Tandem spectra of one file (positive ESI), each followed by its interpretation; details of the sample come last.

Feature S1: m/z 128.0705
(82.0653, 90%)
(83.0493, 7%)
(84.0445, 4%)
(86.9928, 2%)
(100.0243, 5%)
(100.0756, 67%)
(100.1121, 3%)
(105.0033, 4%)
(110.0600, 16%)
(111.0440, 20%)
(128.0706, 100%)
The ion is C6H10NO2+. RT = 0.5 min

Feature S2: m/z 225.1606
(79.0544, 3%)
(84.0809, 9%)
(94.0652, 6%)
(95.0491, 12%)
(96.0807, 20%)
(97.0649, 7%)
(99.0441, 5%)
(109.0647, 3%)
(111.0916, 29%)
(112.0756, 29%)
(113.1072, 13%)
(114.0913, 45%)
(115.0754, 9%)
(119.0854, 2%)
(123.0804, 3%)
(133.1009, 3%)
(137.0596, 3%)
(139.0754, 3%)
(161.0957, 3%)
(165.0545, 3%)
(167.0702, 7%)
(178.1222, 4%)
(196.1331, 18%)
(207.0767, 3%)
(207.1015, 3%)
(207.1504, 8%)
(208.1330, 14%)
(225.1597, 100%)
The ion is C12H21N2O2+. RT = 0.5 min

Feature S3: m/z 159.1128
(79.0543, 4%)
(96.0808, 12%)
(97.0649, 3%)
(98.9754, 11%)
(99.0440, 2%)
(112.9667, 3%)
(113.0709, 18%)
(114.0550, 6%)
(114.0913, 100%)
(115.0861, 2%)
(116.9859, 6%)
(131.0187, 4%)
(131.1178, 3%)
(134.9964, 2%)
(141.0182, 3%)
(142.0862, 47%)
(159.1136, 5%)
Ion C7H15N2O2+, likely [M+H]+ of C7H14N2O2; structure open. RT = 0.4 min

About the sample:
Organism listed for the study: Homo sapiens
Acquired on: Q Exactive
Setting: house
Extract: ethanol
Material: surface swab
Data set: Homechem LCMS data
